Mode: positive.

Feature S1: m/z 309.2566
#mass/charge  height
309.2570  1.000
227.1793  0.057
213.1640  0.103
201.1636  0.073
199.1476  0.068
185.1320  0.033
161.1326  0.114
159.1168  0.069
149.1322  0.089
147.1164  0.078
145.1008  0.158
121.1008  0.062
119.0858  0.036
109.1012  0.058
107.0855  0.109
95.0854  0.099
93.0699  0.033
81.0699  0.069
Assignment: Ion formula C23H33+; adduct and structure open. Another ion of the same compound would help confirm this. Confidence 0.94. Retention 5.2 min.
Peaks:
81.0699 C6H9+
93.0699 C7H9+
95.0854 C7H11+
107.0855 C8H11+
109.1012 C8H13+
119.0858 C9H11+ (C14H22 lost)
121.1008 C9H13+ (C14H20 lost)
145.1008 C11H13+ (C12H20 lost)
147.1164 C11H15+ (C12H18 lost)
149.1322 C11H17+ (C12H16 lost)
159.1168 C12H15+ (C11H18 lost)
161.1326 C12H17+ (C11H16 lost)
185.1320 C14H17+ (C9H16 lost)
199.1476 C15H19+ (C8H14 lost)
201.1636 C15H21+ (C8H12 lost)
213.1640 C16H21+ (C7H12 lost)
227.1793 C17H23+ (C6H10 lost)
309.2570 precursor

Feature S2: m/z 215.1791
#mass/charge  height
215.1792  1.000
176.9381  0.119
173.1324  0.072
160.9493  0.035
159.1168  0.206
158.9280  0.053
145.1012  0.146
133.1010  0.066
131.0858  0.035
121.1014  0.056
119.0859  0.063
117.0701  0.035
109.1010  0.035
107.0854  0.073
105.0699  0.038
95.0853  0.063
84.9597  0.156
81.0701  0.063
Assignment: Ion formula C16H23+; adduct and structure open. Confidence 1.00. Retention 5.1 min.
Peaks:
81.0701 C6H9+ (C10H14 lost)
95.0853 C7H11+ (C9H12 lost)
105.0699 C8H9+ (C8H14 lost)
107.0854 C8H11+ (C8H12 lost)
109.1010 C8H13+ (C8H10 lost)
117.0701 C9H9+ (C7H14 lost)
119.0859 C9H11+ (C7H12 lost)
121.1014 C9H13+ (C7H10 lost)
131.0858 C10H11+ (C6H12 lost)
133.1010 C10H13+ (C6H10 lost)
145.1012 C11H13+ (C5H10 lost)
159.1168 C12H15+ (C4H8 lost)
173.1324 C13H17+ (C3H6 lost)
215.1792 precursor

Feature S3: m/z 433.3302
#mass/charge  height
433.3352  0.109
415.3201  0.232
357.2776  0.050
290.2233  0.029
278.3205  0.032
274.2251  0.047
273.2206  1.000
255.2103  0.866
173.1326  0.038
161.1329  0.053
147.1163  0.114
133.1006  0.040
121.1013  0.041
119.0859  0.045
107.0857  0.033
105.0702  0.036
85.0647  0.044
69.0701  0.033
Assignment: Ion formula C27H45O4+; adduct and structure open. Confidence 1.00. Retention 5.7 min.
Peaks:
85.0647 C5H9O+
119.0859 C9H11+
121.1013 C9H13+
133.1006 C10H13+
147.1163 C11H15+
161.1329 C12H17+
255.2103 C19H27+ (C8H18O4 lost)
273.2206 C19H29O+ (C8H16O3 lost)
357.2776 C24H37O2+ (C3H8O2 lost)
415.3201 C27H43O3+ (H2O lost)
433.3352 precursor

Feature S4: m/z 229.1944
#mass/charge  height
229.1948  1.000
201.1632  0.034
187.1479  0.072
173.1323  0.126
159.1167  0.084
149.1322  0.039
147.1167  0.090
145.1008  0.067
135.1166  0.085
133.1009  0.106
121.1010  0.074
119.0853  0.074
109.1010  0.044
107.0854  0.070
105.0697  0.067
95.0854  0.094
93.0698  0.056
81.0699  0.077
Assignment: Ion formula C17H25+; adduct and structure open. Confidence 0.99. Retention 5.8 min.
Peaks:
81.0699 C6H9+ (C11H16 lost)
93.0698 C7H9+ (C10H16 lost)
95.0854 C7H11+ (C10H14 lost)
105.0697 C8H9+ (C9H16 lost)
107.0854 C8H11+ (C9H14 lost)
109.1010 C8H13+ (C9H12 lost)
119.0853 C9H11+ (C8H14 lost)
121.1010 C9H13+ (C8H12 lost)
133.1009 C10H13+ (C7H12 lost)
135.1166 C10H15+ (C7H10 lost)
145.1008 C11H13+ (C6H12 lost)
147.1167 C11H15+ (C6H10 lost)
149.1322 C11H17+ (C6H8 lost)
159.1167 C12H15+ (C5H10 lost)
173.1323 C13H17+ (C4H8 lost)
187.1479 C14H19+ (C3H6 lost)
201.1632 C15H21+ (C2H4 lost)
229.1948 precursor

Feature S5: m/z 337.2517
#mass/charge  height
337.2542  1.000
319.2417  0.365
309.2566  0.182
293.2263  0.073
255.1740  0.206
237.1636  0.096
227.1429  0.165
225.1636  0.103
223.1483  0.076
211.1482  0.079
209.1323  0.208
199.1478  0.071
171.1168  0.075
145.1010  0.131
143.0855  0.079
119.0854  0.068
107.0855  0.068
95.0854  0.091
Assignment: No annotation. Retention 5.4 min.

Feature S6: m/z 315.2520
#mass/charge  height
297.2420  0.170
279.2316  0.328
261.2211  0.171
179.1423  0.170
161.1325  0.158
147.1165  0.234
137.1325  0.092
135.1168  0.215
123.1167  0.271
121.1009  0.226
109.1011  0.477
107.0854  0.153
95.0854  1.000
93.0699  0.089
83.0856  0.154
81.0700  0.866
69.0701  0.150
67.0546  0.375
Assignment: Likely formula C18H34O4 ([M+H]+, ion C18H35O4+). Confidence 0.80. Retention 5.3 min.
Peaks:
67.0546 C5H7+
69.0701 C5H9+
81.0700 C6H9+
83.0856 C6H11+
93.0699 C7H9+
95.0854 C7H11+
107.0854 C8H11+
109.1011 C8H13+
121.1009 C9H13+ (C9H22O4 lost)
123.1167 C9H15+ (C9H20O4 lost)
135.1168 C10H15+ (C8H20O4 lost)
137.1325 C10H17+ (C8H18O4 lost)
147.1165 C11H15+ (C7H20O4 lost)
161.1325 C12H17+ (C6H18O4 lost)
261.2211 C18H29O+ (3 H2O lost)
279.2316 C18H31O2+ (2 H2O lost)
297.2420 C18H33O3+ (H2O lost)
Chance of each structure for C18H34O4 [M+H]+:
18-hydroxy-(9,10)-epoxy-octadecanoate, O=C(O)CCCCCCCC1OC1CCCCCCCCO (10%)
something else (90%)

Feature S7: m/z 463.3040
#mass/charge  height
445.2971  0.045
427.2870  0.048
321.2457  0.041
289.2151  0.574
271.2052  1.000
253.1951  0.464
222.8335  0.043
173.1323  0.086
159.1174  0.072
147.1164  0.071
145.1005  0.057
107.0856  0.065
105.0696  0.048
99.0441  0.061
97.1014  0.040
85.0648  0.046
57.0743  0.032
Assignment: Ion formula C27H43O6+; adduct and structure open. Confidence 0.99. Retention 5.2 min.
Peaks:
85.0648 C5H9O+
99.0441 C5H7O2+
105.0696 C8H9+
107.0856 C8H11+
145.1005 C11H13+
147.1164 C11H15+
159.1174 C12H15+
173.1323 C13H17+
253.1951 C19H25+
271.2052 C19H27O+ (C8H16O5 lost)
289.2151 C19H29O2+ (C8H14O4 lost)

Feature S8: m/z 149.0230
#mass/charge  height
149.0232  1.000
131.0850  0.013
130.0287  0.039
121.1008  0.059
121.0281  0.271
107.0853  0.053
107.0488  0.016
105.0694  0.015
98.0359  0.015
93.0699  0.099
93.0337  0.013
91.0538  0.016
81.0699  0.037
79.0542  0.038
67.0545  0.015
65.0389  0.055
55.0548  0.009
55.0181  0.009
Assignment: Ion formula C8H5O3+; adduct and structure open. Confidence 1.00. Retention 5.0 min.
Peaks:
65.0389 C5H5+ (C3O3 lost)
93.0337 C6H5O+ (C2O2 lost)
121.0281 C7H5O2+ (CO lost)
149.0232 precursor

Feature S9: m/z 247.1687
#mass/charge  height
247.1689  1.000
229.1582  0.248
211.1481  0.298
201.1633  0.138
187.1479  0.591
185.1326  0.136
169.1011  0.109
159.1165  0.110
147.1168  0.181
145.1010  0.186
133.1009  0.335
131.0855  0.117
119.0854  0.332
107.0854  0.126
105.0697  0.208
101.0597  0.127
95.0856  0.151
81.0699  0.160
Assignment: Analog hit: 7-methylidene-10-oxo-4-propan-2-ylundec-5-enoic acid | C=C(C=CC(CCC(=O)O)C(C)C)CCC(C)=O | [M+H-H2O]+ | delta +12.0000 | +C. That gives C16H23O2+. The link is tentative. Retention 5.8 min.
Peaks:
81.0699 C6H9+ (C10H14O2 lost)
95.0856 C7H11+ (C9H12O2 lost)
101.0597 C5H9O2+ (C11H14 lost)
105.0697 C8H9+ (C8H14O2 lost)
107.0854 C8H11+ (C8H12O2 lost)
119.0854 C9H11+ (C7H12O2 lost)
131.0855 C10H11+ (C6H12O2 lost)
133.1009 C10H13+ (C6H10O2 lost)
145.1010 C11H13+ (C5H10O2 lost)
147.1168 C11H15+ (C5H8O2 lost)
159.1165 C12H15+ (C4H8O2 lost)
169.1011 C13H13+ (C3H10O2 lost)
185.1326 C14H17+ (C2H6O2 lost)
187.1479 C14H19+ (C2H4O2 lost)
211.1481 C16H19+ (2 H2O lost)
229.1582 C16H21O+ (H2O lost)
247.1689 precursor

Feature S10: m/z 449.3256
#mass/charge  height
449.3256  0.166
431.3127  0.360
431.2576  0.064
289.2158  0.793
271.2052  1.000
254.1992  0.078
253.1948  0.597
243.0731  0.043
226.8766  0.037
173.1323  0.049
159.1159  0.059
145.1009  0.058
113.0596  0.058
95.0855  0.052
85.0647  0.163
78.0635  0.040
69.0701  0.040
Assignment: Likely formula C27H44O5 ([M+H]+, ion C27H45O5+). Confidence 0.96. Retention 5.7 min.
Peaks:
85.0647 C5H9O+
95.0855 C7H11+
113.0596 C6H9O2+
145.1009 C11H13+
159.1159 C12H15+
173.1323 C13H17+
271.2052 C19H27O+ (C8H18O4 lost)
289.2158 C19H29O2+ (C8H16O3 lost)
449.3256 precursor

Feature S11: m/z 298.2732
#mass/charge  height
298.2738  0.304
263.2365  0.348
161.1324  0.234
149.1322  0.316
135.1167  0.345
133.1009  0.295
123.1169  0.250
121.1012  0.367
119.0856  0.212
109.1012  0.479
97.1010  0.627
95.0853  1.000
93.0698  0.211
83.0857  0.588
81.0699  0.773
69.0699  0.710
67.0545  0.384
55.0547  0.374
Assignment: Ion formula C18H36NO2+; adduct and structure open. Confidence 1.00. Retention 5.9 min.
Peaks:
55.0547 C4H7+
67.0545 C5H7+
69.0699 C5H9+
81.0699 C6H9+
83.0857 C6H11+
93.0698 C7H9+
95.0853 C7H11+
97.1010 C7H13+
109.1012 C8H13+ (C10H23NO2 lost)
119.0856 C9H11+ (C9H25NO2 lost)
121.1012 C9H13+ (C9H23NO2 lost)
123.1169 C9H15+ (C9H21NO2 lost)
133.1009 C10H13+ (C8H23NO2 lost)
135.1167 C10H15+ (C8H21NO2 lost)
149.1322 C11H17+ (C7H19NO2 lost)
161.1324 C12H17+ (C6H19NO2 lost)
263.2365 C18H31O+ (H2O + NH3 lost)
298.2738 precursor

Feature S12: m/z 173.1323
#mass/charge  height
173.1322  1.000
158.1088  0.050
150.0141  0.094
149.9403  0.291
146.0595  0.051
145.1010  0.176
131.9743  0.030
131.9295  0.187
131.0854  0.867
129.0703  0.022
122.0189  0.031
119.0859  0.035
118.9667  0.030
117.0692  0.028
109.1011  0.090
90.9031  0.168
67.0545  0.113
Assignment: Ion formula C13H17+; adduct and structure open. Confidence 0.99. Retention 5.6 min.
Peaks:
67.0545 C5H7+ (C8H10 lost)
109.1011 C8H13+ (C5H4 lost)
119.0859 C9H11+ (C4H6 lost)
131.0854 C10H11+ (C3H6 lost)
145.1010 C11H13+ (C2H4 lost)
173.1322 precursor
Chance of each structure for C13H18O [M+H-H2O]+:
4,6,7-trimethyl-1,2,3,4-tetrahydronaphthalen-1-ol, Cc1cc2c(cc1C)C(O)CCC2C (10%)
2,2,4,7-tetramethyl-1,3-dihydroinden-1-ol, Cc1ccc(C)c2c1CC(C)(C)C2O (4%)
something else (86%)

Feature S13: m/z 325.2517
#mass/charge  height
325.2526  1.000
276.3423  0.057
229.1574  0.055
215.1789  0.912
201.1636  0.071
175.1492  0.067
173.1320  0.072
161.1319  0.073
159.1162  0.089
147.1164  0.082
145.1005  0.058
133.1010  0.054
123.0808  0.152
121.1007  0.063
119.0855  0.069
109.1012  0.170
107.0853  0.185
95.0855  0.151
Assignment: Ion formula C23H33O+; adduct and structure open. Confidence 0.99. Retention 5.4 min.
Peaks:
95.0855 C7H11+
107.0853 C8H11+
109.1012 C8H13+
119.0855 C9H11+
121.1007 C9H13+
123.0808 C8H11O+
133.1010 C10H13+ (C13H20O lost)
145.1005 C11H13+ (C12H20O lost)
147.1164 C11H15+ (C12H18O lost)
159.1162 C12H15+ (C11H18O lost)
161.1319 C12H17+ (C11H16O lost)
173.1320 C13H17+ (C10H16O lost)
201.1636 C15H21+ (C8H12O lost)
215.1789 C16H23+ (C7H10O lost)
229.1574 C16H21O+ (C7H12 lost)
325.2526 precursor

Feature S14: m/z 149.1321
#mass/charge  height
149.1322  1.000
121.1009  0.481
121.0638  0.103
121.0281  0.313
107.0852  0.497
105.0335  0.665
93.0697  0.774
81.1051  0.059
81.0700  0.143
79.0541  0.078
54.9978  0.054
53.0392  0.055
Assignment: Ion formula C11H17+; adduct and structure open. Confidence 1.00. Retention 5.9 min.
Peaks:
53.0392 C4H5+ (C7H12 lost)
79.0541 C6H7+ (C5H10 lost)
81.0700 C6H9+ (C5H8 lost)
93.0697 C7H9+ (C4H8 lost)
107.0852 C8H11+ (C3H6 lost)
121.1009 C9H13+ (C2H4 lost)
149.1322 precursor

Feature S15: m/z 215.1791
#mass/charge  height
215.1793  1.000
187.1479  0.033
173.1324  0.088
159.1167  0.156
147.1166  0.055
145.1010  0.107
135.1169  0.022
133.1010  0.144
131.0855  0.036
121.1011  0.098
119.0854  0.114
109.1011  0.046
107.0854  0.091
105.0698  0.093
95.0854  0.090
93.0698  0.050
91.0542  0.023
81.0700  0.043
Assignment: Ion formula C16H23+; adduct and structure open. Confidence 1.00. Retention 5.7 min.
Peaks:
81.0700 C6H9+ (C10H14 lost)
91.0542 C7H7+ (C9H16 lost)
93.0698 C7H9+ (C9H14 lost)
95.0854 C7H11+ (C9H12 lost)
105.0698 C8H9+ (C8H14 lost)
107.0854 C8H11+ (C8H12 lost)
109.1011 C8H13+ (C8H10 lost)
119.0854 C9H11+ (C7H12 lost)
121.1011 C9H13+ (C7H10 lost)
131.0855 C10H11+ (C6H12 lost)
133.1010 C10H13+ (C6H10 lost)
135.1169 C10H15+ (C6H8 lost)
145.1010 C11H13+ (C5H10 lost)
147.1166 C11H15+ (C5H8 lost)
159.1167 C12H15+ (C4H8 lost)
173.1324 C13H17+ (C3H6 lost)
187.1479 C14H19+ (C2H4 lost)
215.1793 precursor

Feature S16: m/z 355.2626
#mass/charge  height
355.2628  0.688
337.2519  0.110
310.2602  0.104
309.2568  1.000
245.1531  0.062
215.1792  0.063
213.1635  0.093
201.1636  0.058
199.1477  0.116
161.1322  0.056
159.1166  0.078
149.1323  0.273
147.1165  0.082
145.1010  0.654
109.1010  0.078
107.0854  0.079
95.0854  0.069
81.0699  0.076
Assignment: Ion formula C24H35O2+; adduct and structure open. Likely class: Steroids and steroid derivatives. Confidence 1.00. Retention 5.4 min.
Peaks:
81.0699 C6H9+
95.0854 C7H11+
107.0854 C8H11+
109.1010 C8H13+
145.1010 C11H13+
147.1165 C11H15+
149.1323 C11H17+
159.1166 C12H15+ (C12H20O2 lost)
161.1322 C12H17+ (C12H18O2 lost)
199.1477 C15H19+ (C9H16O2 lost)
201.1636 C15H21+ (C9H14O2 lost)
213.1635 C16H21+ (C8H14O2 lost)
215.1792 C16H23+ (C8H12O2 lost)
245.1531 C16H21O2+ (C8H14 lost)
309.2568 C23H33+ (CH2O2 lost)
337.2519 C24H33O+ (H2O lost)
355.2628 precursor

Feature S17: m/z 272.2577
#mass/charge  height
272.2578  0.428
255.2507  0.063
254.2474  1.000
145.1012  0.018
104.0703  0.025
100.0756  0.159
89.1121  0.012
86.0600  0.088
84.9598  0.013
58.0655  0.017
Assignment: Likely formula C16H33NO2 ([M+H]+, ion C16H34NO2+). Confidence 0.81. Retention 5.2 min.
Peaks:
86.0600 C4H8NO+ (C12H26O lost)
100.0756 C5H10NO+ (C11H24O lost)
254.2474 C16H32NO+ (H2O lost)
272.2578 precursor
Chance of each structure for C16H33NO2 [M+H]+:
CCCCCCCCCCCCN1CCOC(O)C1 (in silico) (11%)
something else (89%)

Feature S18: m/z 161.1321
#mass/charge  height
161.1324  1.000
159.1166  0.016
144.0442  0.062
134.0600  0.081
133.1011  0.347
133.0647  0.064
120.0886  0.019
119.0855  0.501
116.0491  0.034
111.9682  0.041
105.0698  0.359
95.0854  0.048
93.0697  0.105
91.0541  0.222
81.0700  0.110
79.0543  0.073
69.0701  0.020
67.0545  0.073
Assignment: Ion formula C12H17+; adduct and structure open. Confidence 0.99. Retention 5.4 min.
Peaks:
67.0545 C5H7+ (C7H10 lost)
69.0701 C5H9+ (C7H8 lost)
79.0543 C6H7+ (C6H10 lost)
81.0700 C6H9+ (C6H8 lost)
91.0541 C7H7+ (C5H10 lost)
93.0697 C7H9+ (C5H8 lost)
95.0854 C7H11+ (C5H6 lost)
105.0698 C8H9+ (C4H8 lost)
119.0855 C9H11+ (C3H6 lost)
133.1011 C10H13+ (C2H4 lost)
161.1324 precursor

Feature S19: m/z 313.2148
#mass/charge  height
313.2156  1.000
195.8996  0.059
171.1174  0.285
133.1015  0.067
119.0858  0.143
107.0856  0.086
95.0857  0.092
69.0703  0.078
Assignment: Ion formula C21H29O2+; adduct and structure open. Confidence 0.97. Retention 5.8 min.
Peaks:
69.0703 C5H9+
95.0857 C7H11+
107.0856 C8H11+
119.0858 C9H11+ (C12H18O2 lost)
133.1015 C10H13+ (C11H16O2 lost)
171.1174 C13H15+ (C8H14O2 lost)
313.2156 precursor

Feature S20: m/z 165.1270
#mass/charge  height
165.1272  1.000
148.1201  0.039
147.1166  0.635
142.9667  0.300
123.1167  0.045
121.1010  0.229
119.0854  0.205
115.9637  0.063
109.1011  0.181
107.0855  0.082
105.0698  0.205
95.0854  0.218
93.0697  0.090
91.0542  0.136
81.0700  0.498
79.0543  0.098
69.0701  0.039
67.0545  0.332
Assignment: Ion formula C11H17O+; adduct and structure open. Confidence 1.00. Retention 5.3 min.
Peaks:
67.0545 C5H7+ (C6H10O lost)
69.0701 C5H9+ (C6H8O lost)
79.0543 C6H7+ (C5H10O lost)
81.0700 C6H9+ (C5H8O lost)
91.0542 C7H7+ (C4H10O lost)
93.0697 C7H9+ (C4H8O lost)
95.0854 C7H11+ (C4H6O lost)
105.0698 C8H9+ (C3H8O lost)
107.0855 C8H11+ (C3H6O lost)
109.1011 C8H13+ (C3H4O lost)
119.0854 C9H11+ (C2H6O lost)
121.1010 C9H13+ (C2H4O lost)
123.1167 C9H15+ (C2H2O lost)
147.1166 C11H15+ (H2O lost)
165.1272 precursor

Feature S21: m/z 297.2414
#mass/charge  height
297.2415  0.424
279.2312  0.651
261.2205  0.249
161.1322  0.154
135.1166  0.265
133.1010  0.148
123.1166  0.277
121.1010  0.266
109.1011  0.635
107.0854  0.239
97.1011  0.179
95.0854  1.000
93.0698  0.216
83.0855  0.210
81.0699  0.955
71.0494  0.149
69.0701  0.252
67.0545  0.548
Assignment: Ion formula C18H33O3+; adduct and structure open. Confidence 1.00. Retention 5.3 min.
Peaks:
67.0545 C5H7+
69.0701 C5H9+
71.0494 C4H7O+
81.0699 C6H9+
83.0855 C6H11+
93.0698 C7H9+
95.0854 C7H11+
97.1011 C7H13+
107.0854 C8H11+ (C10H22O3 lost)
109.1011 C8H13+ (C10H20O3 lost)
121.1010 C9H13+ (C9H20O3 lost)
123.1166 C9H15+ (C9H18O3 lost)
133.1010 C10H13+ (C8H20O3 lost)
135.1166 C10H15+ (C8H18O3 lost)
161.1322 C12H17+ (C6H16O3 lost)
261.2205 C18H29O+ (2 H2O lost)
279.2312 C18H31O2+ (H2O lost)
297.2415 precursor

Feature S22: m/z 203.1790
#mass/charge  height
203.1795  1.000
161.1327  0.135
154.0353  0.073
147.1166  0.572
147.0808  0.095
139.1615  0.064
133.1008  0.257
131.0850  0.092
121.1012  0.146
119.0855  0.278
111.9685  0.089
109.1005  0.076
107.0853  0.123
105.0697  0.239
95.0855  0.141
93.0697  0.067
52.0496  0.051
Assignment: Ion formula C15H23+; adduct and structure open. Confidence 1.00. Retention 5.4 min.
Peaks:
93.0697 C7H9+ (C8H14 lost)
95.0855 C7H11+ (C8H12 lost)
105.0697 C8H9+ (C7H14 lost)
107.0853 C8H11+ (C7H12 lost)
109.1005 C8H13+ (C7H10 lost)
119.0855 C9H11+ (C6H12 lost)
121.1012 C9H13+ (C6H10 lost)
131.0850 C10H11+ (C5H12 lost)
133.1008 C10H13+ (C5H10 lost)
147.1166 C11H15+ (C4H8 lost)
161.1327 C12H17+ (C3H6 lost)
203.1795 precursor

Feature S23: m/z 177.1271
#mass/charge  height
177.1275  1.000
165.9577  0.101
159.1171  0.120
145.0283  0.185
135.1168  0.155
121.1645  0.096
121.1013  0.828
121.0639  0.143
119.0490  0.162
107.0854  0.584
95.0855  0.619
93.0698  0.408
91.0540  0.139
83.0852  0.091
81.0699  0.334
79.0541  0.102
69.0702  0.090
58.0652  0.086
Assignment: Ion formula C12H17O+; adduct and structure open. Confidence 1.00. Retention 5.3 min.
Peaks:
69.0702 C5H9+ (C7H8O lost)
79.0541 C6H7+ (C6H10O lost)
81.0699 C6H9+ (C6H8O lost)
83.0852 C6H11+ (C6H6O lost)
91.0540 C7H7+ (C5H10O lost)
93.0698 C7H9+ (C5H8O lost)
95.0855 C7H11+ (C5H6O lost)
107.0854 C8H11+ (C4H6O lost)
119.0490 C8H7O+ (C4H10 lost)
121.0639 C8H9O+ (C4H8 lost)
121.1013 C9H13+ (C3H4O lost)
135.1168 C10H15+ (C2H2O lost)
159.1171 C12H15+ (H2O lost)
177.1275 precursor

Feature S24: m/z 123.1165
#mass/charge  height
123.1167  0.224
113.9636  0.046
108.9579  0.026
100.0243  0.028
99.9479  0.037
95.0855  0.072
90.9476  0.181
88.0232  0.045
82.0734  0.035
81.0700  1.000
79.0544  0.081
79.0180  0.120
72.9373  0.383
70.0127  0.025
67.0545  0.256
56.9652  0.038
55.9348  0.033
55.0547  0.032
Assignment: Ion formula C9H15+; adduct and structure open. Confidence 1.00. Retention 5.4 min.
Peaks:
67.0545 C5H7+ (C4H8 lost)
79.0544 C6H7+ (C3H8 lost)
81.0700 C6H9+ (C3H6 lost)
95.0855 C7H11+ (C2H4 lost)
123.1167 precursor

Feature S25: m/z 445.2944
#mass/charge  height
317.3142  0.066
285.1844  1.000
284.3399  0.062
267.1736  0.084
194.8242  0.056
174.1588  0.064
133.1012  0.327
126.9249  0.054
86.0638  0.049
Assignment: Ion formula C27H41O5+; adduct and structure open. Confidence 0.99. Retention 5.3 min.
Peaks:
133.1012 C10H13+
267.1736 C19H23O+ (C8H18O4 lost)
285.1844 C19H25O2+ (C8H16O3 lost)

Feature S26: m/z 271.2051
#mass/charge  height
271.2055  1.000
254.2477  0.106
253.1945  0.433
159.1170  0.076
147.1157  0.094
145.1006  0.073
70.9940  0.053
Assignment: Ion formula C19H27O+; adduct and structure open. Confidence 1.00. Retention 5.2 min.
Peaks:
145.1006 C11H13+ (C8H14O lost)
147.1157 C11H15+ (C8H12O lost)
159.1170 C12H15+ (C7H12O lost)
253.1945 C19H25+ (H2O lost)
271.2055 precursor
Chance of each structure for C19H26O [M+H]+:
CC12CCC3C(C=CC4=CCCCC43C)C1CCC2=O (12%)
CC12C=CC=C1C1CC=C3CC(O)CCC3(C)C1CC2 (4%)
CC12CCC(O)CC1=CCC1C2CCC23CC2=CCC13 (4%)
CCC12CCC3=C4CCCC=C4CCC3C1CCC2=O (3%)
something else (77%)

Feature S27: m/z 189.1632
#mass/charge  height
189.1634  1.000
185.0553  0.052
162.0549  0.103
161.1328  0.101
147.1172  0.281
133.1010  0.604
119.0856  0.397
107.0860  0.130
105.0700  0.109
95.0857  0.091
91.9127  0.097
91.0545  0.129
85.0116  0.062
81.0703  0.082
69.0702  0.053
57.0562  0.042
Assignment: Ion formula C14H21+; adduct and structure open. Confidence 1.00. Retention 5.5 min.
Peaks:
69.0702 C5H9+ (C9H12 lost)
81.0703 C6H9+ (C8H12 lost)
91.0545 C7H7+ (C7H14 lost)
95.0857 C7H11+ (C7H10 lost)
105.0700 C8H9+ (C6H12 lost)
107.0860 C8H11+ (C6H10 lost)
119.0856 C9H11+ (C5H10 lost)
133.1010 C10H13+ (C4H8 lost)
147.1172 C11H15+ (C3H6 lost)
161.1328 C12H17+ (C2H4 lost)
189.1634 precursor
Chance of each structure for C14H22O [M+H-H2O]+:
C=C(C)C1CCC2(C)CCC(O)C=C2C1 (8%)
CC1=CC2(C=CC(C)O2)C(C(C)C)CC1 (3%)
7,7-dimethyl-6-methylidenetricyclo[6.2.1.01,5]undecan-3-ol, C=C1C2CC(O)CC23CCC(C3)C1(C)C (3%)
something else (86%)

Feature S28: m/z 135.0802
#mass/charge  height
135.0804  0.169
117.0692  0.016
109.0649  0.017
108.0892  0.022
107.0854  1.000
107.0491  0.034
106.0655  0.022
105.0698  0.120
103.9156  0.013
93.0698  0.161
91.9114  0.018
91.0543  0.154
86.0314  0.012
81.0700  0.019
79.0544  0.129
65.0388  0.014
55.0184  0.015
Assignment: Ion formula C9H11O+; adduct and structure open. Confidence 1.00. Retention 5.5 min.
Peaks:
79.0544 C6H7+ (C3H4O lost)
91.0543 C7H7+ (C2H4O lost)
93.0698 C7H9+ (C2H2O lost)
105.0698 C8H9+ (CH2O lost)
107.0854 C8H11+ (CO lost)
135.0804 precursor

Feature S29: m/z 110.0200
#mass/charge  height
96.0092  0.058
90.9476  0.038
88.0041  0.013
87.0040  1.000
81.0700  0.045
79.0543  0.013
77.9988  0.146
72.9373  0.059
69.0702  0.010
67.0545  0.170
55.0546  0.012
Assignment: Unassigned. Retention 5.1 min.

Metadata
Organism or sample type: Mus musculus
Instrument: Q Exactive
Run details: sleep: sleep deprivation; time: necropsy; material: stool; treatment: BBS (control); strain: C57BL/6N; extract: methanol-water (1:1); latitude and longitude as deposited: 42.06 N, 87.67 W; method: C18 reverse phase, positive mode, Q Exactive
Data set: ONR Primary - Stool
